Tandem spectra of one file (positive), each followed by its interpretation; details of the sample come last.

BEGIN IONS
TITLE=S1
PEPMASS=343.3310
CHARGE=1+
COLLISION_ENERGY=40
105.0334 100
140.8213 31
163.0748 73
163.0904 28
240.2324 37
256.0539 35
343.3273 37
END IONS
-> Unknown. Retention 1.1 min.

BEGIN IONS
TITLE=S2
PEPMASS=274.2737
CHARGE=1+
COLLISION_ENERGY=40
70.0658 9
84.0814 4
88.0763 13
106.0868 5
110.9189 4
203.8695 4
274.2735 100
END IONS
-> The ion is C16H36NO2+. (p = 1.00). Retention 1.2 min.
Peaks:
- m/z 70.0658 C4H8N+
- m/z 84.0814 C5H10N+
- m/z 88.0763 C4H10NO+
- m/z 106.0868 C4H12NO2+
- m/z 274.2735 C16H36NO2+ precursor
Candidates, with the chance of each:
- Palmitic acid, CCCCCCCCCCCCCCCC(=O)O as [M+NH4]+, p=0.30
- Lauryldiethanolamine, CCCCCCCCCCCCN(CCO)CCO as [M+H]+, p=0.29
- something else, p=0.41

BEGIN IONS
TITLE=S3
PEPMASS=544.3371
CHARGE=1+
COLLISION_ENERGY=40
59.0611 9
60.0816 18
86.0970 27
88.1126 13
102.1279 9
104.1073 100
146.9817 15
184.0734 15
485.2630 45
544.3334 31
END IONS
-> Ion C26H52NNaO7P+, likely [M+Na]+ of C26H52NO7P; structure open. Likely class: Glycerophospholipids. (p = 0.96). Retention 1.4 min.
Peaks:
- m/z 60.0816 C3H10N+
- m/z 86.0970 C5H12N+
- m/z 88.1126 C5H14N+
- m/z 102.1279 C6H16N+
- m/z 104.1073 C5H14NO+
- m/z 146.9817 C2H5NaO4P+
- m/z 485.2630 C23H43NaO7P+
- m/z 544.3334 C26H52NNaO7P+ precursor

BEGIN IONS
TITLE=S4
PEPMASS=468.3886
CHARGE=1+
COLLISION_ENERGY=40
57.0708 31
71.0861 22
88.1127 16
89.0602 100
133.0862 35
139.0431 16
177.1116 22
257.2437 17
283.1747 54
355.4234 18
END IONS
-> Ion C24H54NO7+, likely [M+NH4]+ of C24H50O7; structure open. (p = 0.92). Retention 1.4 min.
Peaks:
- m/z 57.0708 C4H9+
- m/z 71.0861 C5H11+
- m/z 283.1747 C12H27O7+
Candidates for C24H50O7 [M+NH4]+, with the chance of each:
- Hexaethylene glycol monododecyl ether, CCCCCCCCCCCCOCCOCCOCCOCCOCCOCCO, p=0.18
- CCCCCCCCCCC(C)OCCOCCOCCOCCOCCOCCO (in silico), p=0.05
- CC(C)CC(C)CC(CC(C)C)OCCOCCOCCOCCOCCOCCO, p=0.04
- something else, p=0.73

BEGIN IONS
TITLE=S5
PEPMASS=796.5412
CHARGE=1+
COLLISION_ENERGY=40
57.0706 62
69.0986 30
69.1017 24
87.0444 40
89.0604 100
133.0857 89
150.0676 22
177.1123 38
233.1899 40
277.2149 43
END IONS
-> Ion C40H78NO14+, likely [M+NH4]+ of C40H74O14; structure open. (p = 0.94). Retention 0.9 min.
Peaks:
- m/z 57.0706 C4H9+
- m/z 87.0444 C4H7O2+
- m/z 89.0604 C4H9O2+
- m/z 133.0857 C6H13O3+
- m/z 150.0676 C9H10O2+•
- m/z 177.1123 C8H17O4+
- m/z 233.1899 C16H25O+
Candidates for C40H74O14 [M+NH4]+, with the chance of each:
- Triton X-100.13, CC(C)(C)CC(C)(C)c1ccc(OCCOCCOCCOCCOCCOCCOCCOCCOCCOCCOCCOCCOCCO)cc1, p=0.48
- CCCCCCCCc1ccc(OCCOCCOCCOCCOCCOCCOCCOCCOCCOCCOCCOCCOCCO)cc1, p=0.15
- something else, p=0.37

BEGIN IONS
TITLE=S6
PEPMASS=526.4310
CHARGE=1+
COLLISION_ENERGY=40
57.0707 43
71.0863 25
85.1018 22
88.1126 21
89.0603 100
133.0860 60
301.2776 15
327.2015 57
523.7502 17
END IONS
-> The ion is C27H60NO8+. Likely class: Organooxygen compounds. (p = 1.00). Retention 1.4 min.
Peaks:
- m/z 57.0707 C4H9+
- m/z 71.0863 C5H11+
- m/z 85.1018 C6H13+
- m/z 327.2015 C14H31O8+

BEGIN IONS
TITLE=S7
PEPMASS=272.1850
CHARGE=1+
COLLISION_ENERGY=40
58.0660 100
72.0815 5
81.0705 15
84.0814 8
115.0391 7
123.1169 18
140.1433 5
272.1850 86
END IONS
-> The ion is C14H26NO4+. Likely class: Fatty Acyls. (p = 1.00). Retention 0.6 min.
Peaks:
- m/z 58.0660 C3H8N+
- m/z 72.0815 C4H10N+
- m/z 81.0705 C6H9+
- m/z 84.0814 C5H10N+
- m/z 115.0391 C5H7O3+
- m/z 123.1169 C9H15+
- m/z 140.1433 C9H18N+
- m/z 272.1850 C14H26NO4+ precursor

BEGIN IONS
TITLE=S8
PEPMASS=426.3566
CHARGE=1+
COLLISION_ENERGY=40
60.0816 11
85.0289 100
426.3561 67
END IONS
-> The ion is C25H48NO4+. Likely class: Fatty Acyls. (p = 1.00). Retention 1.3 min.
Peaks:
- m/z 60.0816 C3H10N+
- m/z 85.0289 C4H5O2+
- m/z 426.3561 C25H48NO4+ precursor

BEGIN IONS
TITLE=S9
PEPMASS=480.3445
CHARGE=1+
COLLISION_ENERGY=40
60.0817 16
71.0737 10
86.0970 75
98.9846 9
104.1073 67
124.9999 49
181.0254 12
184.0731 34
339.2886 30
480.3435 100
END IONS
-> Ion C24H51NO6P+, likely [M+H]+ of C24H50NO6P; structure open. (p = 0.92). Retention 1.4 min.
Peaks:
- m/z 60.0817 C3H10N+
- m/z 86.0970 C5H12N+
- m/z 98.9846 H4O4P+
- m/z 104.1073 C5H14NO+
- m/z 124.9999 C2H6O4P+
- m/z 184.0731 C5H15NO4P+
- m/z 339.2886 C21H39O3+
- m/z 480.3435 C24H51NO6P+ precursor

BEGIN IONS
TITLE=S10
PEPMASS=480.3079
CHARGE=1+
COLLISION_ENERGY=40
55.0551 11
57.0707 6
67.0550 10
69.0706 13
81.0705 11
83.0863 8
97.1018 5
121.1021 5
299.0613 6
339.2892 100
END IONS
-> Fragments are those of a lysophosphatidylethanolamine. Mass fits LPE 18:1, C23H46NO7P, as [M+H]+. Retention 1.3 min.
Peaks:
- m/z 55.0551 C4H7+
- m/z 57.0707 C4H9+
- m/z 67.0550 C5H7+
- m/z 69.0706 C5H9+
- m/z 81.0705 C6H9+
- m/z 83.0863 C6H11+
- m/z 97.1018 C7H13+
- m/z 121.1021 C9H13+
- m/z 339.2892 C21H39O3+

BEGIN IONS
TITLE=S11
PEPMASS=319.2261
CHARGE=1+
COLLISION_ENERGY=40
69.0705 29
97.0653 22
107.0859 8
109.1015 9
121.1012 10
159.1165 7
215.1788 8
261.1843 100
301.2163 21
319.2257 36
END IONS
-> The ion is C20H31O3+. (p = 1.00). Retention 0.9 min.
Peaks:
- m/z 69.0705 C5H9+
- m/z 97.0653 C6H9O+
- m/z 107.0859 C8H11+
- m/z 109.1015 C8H13+
- m/z 121.1012 C9H13+
- m/z 159.1165 C12H15+
- m/z 215.1788 C16H23+
- m/z 261.1843 C17H25O2+
- m/z 301.2163 C20H29O2+
- m/z 319.2257 C20H31O3+ precursor

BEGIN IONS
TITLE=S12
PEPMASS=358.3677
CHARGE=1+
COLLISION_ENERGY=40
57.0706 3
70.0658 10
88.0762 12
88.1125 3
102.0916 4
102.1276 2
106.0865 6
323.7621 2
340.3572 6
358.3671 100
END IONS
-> The ion is C22H48NO2+. (p = 1.00). Retention 1.7 min.
Peaks:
- m/z 57.0706 C4H9+
- m/z 340.3572 C22H46NO+
- m/z 358.3671 C22H48NO2+ precursor

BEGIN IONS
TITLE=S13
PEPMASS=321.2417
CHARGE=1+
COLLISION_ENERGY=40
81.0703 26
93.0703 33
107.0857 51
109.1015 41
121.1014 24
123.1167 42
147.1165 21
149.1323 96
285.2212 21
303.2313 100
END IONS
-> The ion is C20H33O3+. Likely class: Prenol lipids. (p = 1.00). Retention 0.9 min.
Peaks:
- m/z 81.0703 C6H9+
- m/z 93.0703 C7H9+
- m/z 107.0857 C8H11+
- m/z 109.1015 C8H13+
- m/z 121.1014 C9H13+
- m/z 123.1167 C9H15+
- m/z 147.1165 C11H15+
- m/z 149.1323 C11H17+
- m/z 285.2212 C20H29O+
- m/z 303.2313 C20H31O2+

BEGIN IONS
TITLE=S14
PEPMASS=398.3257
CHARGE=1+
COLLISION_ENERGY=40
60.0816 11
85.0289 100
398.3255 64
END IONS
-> The ion is C23H44NO4+. Likely class: Fatty Acyls. (p = 1.00). Retention 1.0 min.
Peaks:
- m/z 60.0816 C3H10N+
- m/z 85.0289 C4H5O2+
- m/z 398.3255 C23H44NO4+ precursor

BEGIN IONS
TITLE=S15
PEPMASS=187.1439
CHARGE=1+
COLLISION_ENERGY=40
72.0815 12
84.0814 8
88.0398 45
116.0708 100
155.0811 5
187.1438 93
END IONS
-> The ion is C9H19N2O2+. (p = 0.99). Retention 0.6 min.
Peaks:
- m/z 72.0815 C4H10N+
- m/z 84.0814 C5H10N+
- m/z 88.0398 C3H6NO2+
- m/z 116.0708 C5H10NO2+
- m/z 187.1438 C9H19N2O2+ precursor

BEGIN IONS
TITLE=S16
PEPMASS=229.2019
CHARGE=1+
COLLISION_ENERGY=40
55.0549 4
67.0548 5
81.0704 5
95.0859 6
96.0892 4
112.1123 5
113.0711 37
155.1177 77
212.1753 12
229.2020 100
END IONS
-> Ion C11H25N4O+, likely [M+H]+ of C11H24N4O; structure open. (p = 0.89). Retention 0.6 min.
Peaks:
- m/z 55.0549 C4H7+
- m/z 67.0548 C5H7+
- m/z 81.0704 C6H9+
- m/z 95.0859 C7H11+
- m/z 112.1123 C7H14N+
- m/z 113.0711 C5H9N2O+
- m/z 155.1177 C8H15N2O+
- m/z 212.1753 C11H22N3O+
- m/z 229.2020 C11H25N4O+ precursor
Candidates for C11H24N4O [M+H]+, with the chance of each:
- NCCCNCCCCN1CCCNC1=O (in silico), p=0.15
- N-(3-aminopropyl)-N'-(3-isocyanatopropyl)butane-1,4-diamine, NCCCNCCCCNCCCN=C=O, p=0.03
- something else, p=0.82

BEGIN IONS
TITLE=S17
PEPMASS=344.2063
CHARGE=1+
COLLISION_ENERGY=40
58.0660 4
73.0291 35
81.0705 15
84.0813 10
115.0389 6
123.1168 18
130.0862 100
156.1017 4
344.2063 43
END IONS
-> The ion is C17H30NO6+. (p = 0.97). Retention 0.7 min.
Peaks:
- m/z 58.0660 C3H8N+
- m/z 73.0291 C3H5O2+
- m/z 81.0705 C6H9+
- m/z 84.0813 C5H10N+
- m/z 115.0389 C5H7O3+
- m/z 123.1168 C9H15+
- m/z 130.0862 C6H12NO2+
- m/z 156.1017 C8H14NO2+
- m/z 344.2063 C17H30NO6+ precursor

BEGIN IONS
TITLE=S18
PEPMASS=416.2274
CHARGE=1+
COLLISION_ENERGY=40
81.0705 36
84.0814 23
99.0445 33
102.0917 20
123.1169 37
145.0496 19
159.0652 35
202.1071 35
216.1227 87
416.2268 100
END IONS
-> Ion C20H34NO8+, likely [M+H]+ of C20H33NO8; structure open. (p = 0.92). Retention 0.6 min.
Peaks:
- m/z 81.0705 C6H9+
- m/z 84.0814 C5H10N+
- m/z 99.0445 C5H7O2+
- m/z 102.0917 C5H12NO+
- m/z 123.1169 C9H15+
- m/z 145.0496 C6H9O4+
- m/z 159.0652 C7H11O4+
- m/z 202.1071 C9H16NO4+
- m/z 216.1227 C10H18NO4+
- m/z 416.2268 C20H34NO8+ precursor

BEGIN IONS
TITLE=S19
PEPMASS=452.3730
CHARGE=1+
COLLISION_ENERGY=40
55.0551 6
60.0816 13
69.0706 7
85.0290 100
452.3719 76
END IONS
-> The ion is C27H50NO4+. Likely class: Fatty Acyls. (p = 1.00). Retention 1.4 min.
Peaks:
- m/z 55.0551 C4H7+
- m/z 60.0816 C3H10N+
- m/z 69.0706 C5H9+
- m/z 85.0290 C4H5O2+
- m/z 452.3719 C27H50NO4+ precursor

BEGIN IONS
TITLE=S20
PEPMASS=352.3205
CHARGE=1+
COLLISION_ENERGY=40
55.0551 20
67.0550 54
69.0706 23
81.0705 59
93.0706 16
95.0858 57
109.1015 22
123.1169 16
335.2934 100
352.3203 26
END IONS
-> The ion is C22H42NO2+. (p = 0.99). Retention 1.4 min.
Peaks:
- m/z 55.0551 C4H7+
- m/z 67.0550 C5H7+
- m/z 69.0706 C5H9+
- m/z 81.0705 C6H9+
- m/z 93.0706 C7H9+
- m/z 95.0858 C7H11+
- m/z 109.1015 C8H13+
- m/z 123.1169 C9H15+
- m/z 335.2934 C22H39O2+
- m/z 352.3203 C22H42NO2+ precursor

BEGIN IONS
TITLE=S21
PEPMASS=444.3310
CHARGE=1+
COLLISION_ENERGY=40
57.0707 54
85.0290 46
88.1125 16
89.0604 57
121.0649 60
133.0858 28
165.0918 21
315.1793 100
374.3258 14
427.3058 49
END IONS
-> Level 3: CAR 17:1;O2 | C24H45NO6 | [M+H]+. Retention 1.0 min.
Peaks:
- m/z 57.0707 C4H9+
- m/z 85.0290 C4H5O2+
- m/z 88.1125 C5H14N+
- m/z 121.0649 C8H9O+
- m/z 165.0918 C10H13O2+
- m/z 315.1793 C16H27O6+
- m/z 374.3258 C21H44NO4+
- m/z 427.3058 C24H43O6+

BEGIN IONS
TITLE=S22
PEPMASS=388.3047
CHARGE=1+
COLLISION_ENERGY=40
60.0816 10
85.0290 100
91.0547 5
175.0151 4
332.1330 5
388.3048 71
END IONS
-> The ion is C21H42NO5+. Likely class: Fatty Acyls. (p = 1.00). Retention 0.8 min.
Peaks:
- m/z 60.0816 C3H10N+
- m/z 85.0290 C4H5O2+
- m/z 91.0547 C7H7+
- m/z 388.3048 C21H42NO5+ precursor

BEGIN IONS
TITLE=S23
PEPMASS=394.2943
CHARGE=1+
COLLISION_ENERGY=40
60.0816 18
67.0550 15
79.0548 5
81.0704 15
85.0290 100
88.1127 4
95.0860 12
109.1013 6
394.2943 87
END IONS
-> CAR 16:3, C23H39NO4, [M+H]+; acylcarnitine by its class-specific fragments. Retention 0.8 min.
Peaks:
- m/z 60.0816 C3H10N+
- m/z 67.0550 C5H7+
- m/z 79.0548 C6H7+
- m/z 81.0704 C6H9+
- m/z 85.0290 C4H5O2+
- m/z 88.1127 C5H14N+
- m/z 95.0860 C7H11+
- m/z 109.1013 C8H13+
- m/z 394.2943 C23H40NO4+ precursor

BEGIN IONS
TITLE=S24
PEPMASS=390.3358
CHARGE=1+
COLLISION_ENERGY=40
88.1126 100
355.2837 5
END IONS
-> Best ion formula, uncertain: C25H44NO2+. (p = 0.78). Retention 1.1 min.
Peaks:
- m/z 88.1126 C5H14N+

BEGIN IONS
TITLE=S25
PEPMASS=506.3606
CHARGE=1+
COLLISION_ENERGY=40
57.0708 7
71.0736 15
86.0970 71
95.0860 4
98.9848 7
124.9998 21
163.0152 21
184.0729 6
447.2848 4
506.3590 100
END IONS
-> The ion is C26H53NO6P+. Likely class: Glycerophospholipids. (p = 1.00). Retention 1.8 min.
Peaks:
- m/z 57.0708 C4H9+
- m/z 86.0970 C5H12N+
- m/z 95.0860 C7H11+
- m/z 98.9848 H4O4P+
- m/z 124.9998 C2H6O4P+
- m/z 163.0152 C5H8O4P+
- m/z 184.0729 C5H15NO4P+
- m/z 506.3590 C26H53NO6P+ precursor

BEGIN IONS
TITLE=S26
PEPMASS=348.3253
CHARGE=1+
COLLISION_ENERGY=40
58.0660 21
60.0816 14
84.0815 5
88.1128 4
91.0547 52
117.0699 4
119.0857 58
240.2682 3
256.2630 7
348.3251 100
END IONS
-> The ion is C23H42NO+. Likely class: Benzene and substituted derivatives. (p = 0.99). Retention 0.7 min.
Peaks:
- m/z 58.0660 C3H8N+
- m/z 60.0816 C3H10N+
- m/z 84.0815 C5H10N+
- m/z 88.1128 C5H14N+
- m/z 91.0547 C7H7+
- m/z 117.0699 C9H9+
- m/z 119.0857 C9H11+
- m/z 240.2682 C16H34N+
- m/z 256.2630 C16H34NO+
- m/z 348.3251 C23H42NO+ precursor

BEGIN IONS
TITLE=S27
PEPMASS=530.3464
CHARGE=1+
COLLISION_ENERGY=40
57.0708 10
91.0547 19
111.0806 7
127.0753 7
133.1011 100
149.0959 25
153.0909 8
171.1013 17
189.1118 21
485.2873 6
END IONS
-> Ion C31H48NO6+, likely [M+NH4]+ of C31H44O6; structure open. Likely class: Benzene and substituted derivatives. (p = 0.90). Retention 1.2 min.
Peaks:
- m/z 57.0708 C4H9+
- m/z 91.0547 C7H7+
- m/z 111.0806 C7H11O+
- m/z 127.0753 C7H11O2+
- m/z 133.1011 C10H13+
- m/z 149.0959 C10H13O+
- m/z 153.0909 C9H13O2+
- m/z 171.1013 C9H15O3+
- m/z 189.1118 C9H17O4+

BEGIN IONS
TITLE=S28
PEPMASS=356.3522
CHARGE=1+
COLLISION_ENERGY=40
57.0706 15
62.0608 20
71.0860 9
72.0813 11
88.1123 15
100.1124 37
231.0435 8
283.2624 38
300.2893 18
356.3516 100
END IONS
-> Fragments are those of a N-acylethanolamine. Mass fits NAE 20:0, C22H45NO2, as [M+H]+. Retention 1.5 min.
Peaks:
- m/z 57.0706 C4H9+
- m/z 62.0608 C2H8NO+
- m/z 71.0860 C5H11+
- m/z 72.0813 C4H10N+
- m/z 88.1123 C5H14N+
- m/z 100.1124 C6H14N+
- m/z 283.2624 C18H35O2+
- m/z 300.2893 C18H38NO2+
- m/z 356.3516 C22H46NO2+ precursor

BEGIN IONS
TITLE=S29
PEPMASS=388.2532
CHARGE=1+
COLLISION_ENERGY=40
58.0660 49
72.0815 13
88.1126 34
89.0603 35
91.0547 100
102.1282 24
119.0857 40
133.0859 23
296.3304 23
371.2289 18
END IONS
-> The ion is C16H38NO9+. Likely class: Organooxygen compounds. (p = 0.98). Retention 0.6 min.
Peaks:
- m/z 89.0603 C4H9O2+
- m/z 91.0547 C7H7+
- m/z 119.0857 C9H11+
- m/z 133.0859 C6H13O3+
- m/z 371.2289 C16H35O9+

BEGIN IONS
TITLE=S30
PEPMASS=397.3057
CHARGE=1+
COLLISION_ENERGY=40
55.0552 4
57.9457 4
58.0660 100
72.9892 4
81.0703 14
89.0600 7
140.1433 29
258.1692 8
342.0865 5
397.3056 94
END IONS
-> The ion is C22H41N2O4+. Likely class: Fatty Acyls. (p = 0.98). Retention 0.6 min.
Peaks:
- m/z 55.0552 C4H7+
- m/z 58.0660 C3H8N+
- m/z 81.0703 C6H9+
- m/z 140.1433 C9H18N+
- m/z 258.1692 C13H24NO4+
- m/z 397.3056 C22H41N2O4+ precursor
Candidates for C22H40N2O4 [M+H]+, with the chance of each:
- bis(2,2,6,6-tetramethylpiperidin-4-yl) butanedioate, CC1(C)CC(OC(=O)CCC(=O)OC2CC(C)(C)NC(C)(C)C2)CC(C)(C)N1, p=0.38
- CC(C(=O)OC1CC(C)(C)NC(C)(C)C1)C(=O)OC1CC(C)(C)NC(C)(C)C1, p=0.05
- CC1(C)CC(OC(=O)C(CC(=O)O)C2CC(C)(C)NC(C)(C)C2)CC(C)(C)N1, p=0.05
- something else, p=0.52

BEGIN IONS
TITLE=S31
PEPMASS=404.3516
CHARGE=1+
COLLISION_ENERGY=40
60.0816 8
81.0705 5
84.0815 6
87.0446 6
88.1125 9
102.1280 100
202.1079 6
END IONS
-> Best ion formula, uncertain: C26H46NO2+. (p = 0.85). Retention 1.1 min.
Peaks:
- m/z 60.0816 C3H10N+
- m/z 81.0705 C6H9+
- m/z 84.0815 C5H10N+
- m/z 87.0446 C4H7O2+
- m/z 88.1125 C5H14N+
- m/z 102.1280 C6H16N+

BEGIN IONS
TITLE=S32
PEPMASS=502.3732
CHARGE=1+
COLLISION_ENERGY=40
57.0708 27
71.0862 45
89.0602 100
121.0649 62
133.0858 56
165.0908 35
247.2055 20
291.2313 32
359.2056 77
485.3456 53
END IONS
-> The ion is C27H52NO7+. Likely class: Benzene and substituted derivatives. (p = 1.00). Retention 1.1 min.
Peaks:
- m/z 57.0708 C4H9+
- m/z 71.0862 C5H11+
- m/z 121.0649 C8H9O+
- m/z 165.0908 C10H13O2+
- m/z 247.2055 C17H27O+
- m/z 359.2056 C18H31O7+
- m/z 485.3456 C27H49O7+

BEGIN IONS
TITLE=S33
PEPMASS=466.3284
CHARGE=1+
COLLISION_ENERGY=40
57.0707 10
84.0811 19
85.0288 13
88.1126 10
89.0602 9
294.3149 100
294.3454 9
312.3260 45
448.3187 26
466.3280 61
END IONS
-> Ion C23H49NO6P+, likely [M+H]+ of C23H48NO6P; structure open. Likely class: Glycerophospholipids. (p = 0.92). Retention 2.2 min.
Peaks:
- m/z 57.0707 C4H9+
- m/z 84.0811 C5H10N+
- m/z 85.0288 C4H5O2+
- m/z 88.1126 C5H14N+
- m/z 294.3149 C20H40N+
- m/z 312.3260 C20H42NO+
- m/z 448.3187 C23H47NO5P+
- m/z 466.3280 C23H49NO6P+ precursor
Candidates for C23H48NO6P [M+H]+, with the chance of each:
- CCCCCCCCC=CCCCCCCCCNCCOP(=O)(O)OCC(O)CO (in silico), p=0.09
- CCCCCCCCC=CCCCCCCCCC(CN)OP(=O)(O)OCC(O)CO, p=0.07
- something else, p=0.84

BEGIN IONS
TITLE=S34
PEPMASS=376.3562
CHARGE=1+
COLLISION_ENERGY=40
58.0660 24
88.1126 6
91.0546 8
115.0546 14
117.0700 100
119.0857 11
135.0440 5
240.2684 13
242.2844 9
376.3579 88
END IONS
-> The ion is C25H46NO+. Likely class: Benzene and substituted derivatives. (p = 0.99). Retention 1.0 min.
Peaks:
- m/z 58.0660 C3H8N+
- m/z 88.1126 C5H14N+
- m/z 91.0546 C7H7+
- m/z 115.0546 C9H7+
- m/z 117.0700 C9H9+
- m/z 119.0857 C9H11+
- m/z 240.2684 C16H34N+
- m/z 242.2844 C16H36N+
- m/z 376.3579 C25H46NO+ precursor

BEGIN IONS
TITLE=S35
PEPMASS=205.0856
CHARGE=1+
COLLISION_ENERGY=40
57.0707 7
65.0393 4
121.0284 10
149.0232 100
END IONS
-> The ion is C12H13O3+. (p = 1.00). Retention 1.0 min.
Peaks:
- m/z 57.0707 C4H9+
- m/z 65.0393 C5H5+
- m/z 121.0284 C7H5O2+
- m/z 149.0232 C8H5O3+

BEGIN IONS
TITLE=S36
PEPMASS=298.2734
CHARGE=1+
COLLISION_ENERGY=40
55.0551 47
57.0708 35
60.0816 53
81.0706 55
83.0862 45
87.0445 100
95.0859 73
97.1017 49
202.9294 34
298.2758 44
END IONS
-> The ion is C18H36NO2+. (p = 0.98). Retention 1.1 min.
Peaks:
- m/z 55.0551 C4H7+
- m/z 57.0708 C4H9+
- m/z 60.0816 C3H10N+
- m/z 81.0706 C6H9+
- m/z 83.0862 C6H11+
- m/z 87.0445 C4H7O2+
- m/z 95.0859 C7H11+
- m/z 97.1017 C7H13+
- m/z 298.2758 C18H36NO2+ precursor

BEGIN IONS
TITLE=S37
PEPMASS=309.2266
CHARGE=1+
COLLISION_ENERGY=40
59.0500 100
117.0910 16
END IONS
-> Ion C15H33O6+, likely [M+H]+ of C15H32O6; structure open. Likely class: Organooxygen compounds. (p = 1.00). Retention 0.6 min.
Peaks:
- m/z 59.0500 C3H7O+
- m/z 117.0910 C6H13O2+
Candidates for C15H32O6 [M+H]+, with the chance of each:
- PPG (5), CC(O)COC(C)COC(C)COC(C)COC(C)CO, p=0.28
- CC(O)COCC(C)OC(C)COCC(C)OC(C)CO, p=0.08
- CC(O)COC(C)COCC(C)OCC(C)OCC(C)O, p=0.04
- OCCCOCCCOCCCOCCCOCCCO, p=0.03
- something else, p=0.57

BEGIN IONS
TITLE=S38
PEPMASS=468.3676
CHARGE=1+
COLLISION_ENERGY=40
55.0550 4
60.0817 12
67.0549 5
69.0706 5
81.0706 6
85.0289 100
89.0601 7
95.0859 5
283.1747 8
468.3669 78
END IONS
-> Lipid: CAR 20:2;O (C27H49NO5, [M+H]+). Retention 1.1 min.
Peaks:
- m/z 55.0550 C4H7+
- m/z 60.0817 C3H10N+
- m/z 67.0549 C5H7+
- m/z 69.0706 C5H9+
- m/z 81.0706 C6H9+
- m/z 85.0289 C4H5O2+
- m/z 95.0859 C7H11+
- m/z 468.3669 C27H50NO5+ precursor

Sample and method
Source: Mus musculus
MS platform: Thermo Q Exactive Plus Orbitrap
Material: heart
Time: 3 days post-surgery
Treatment: transverse aortic constriction
Method: positive ion mode, reversed phase C18
Genotype: Fgf21 floxed control (wild type)
Sample metadata: timepoint: 3 Days
Project: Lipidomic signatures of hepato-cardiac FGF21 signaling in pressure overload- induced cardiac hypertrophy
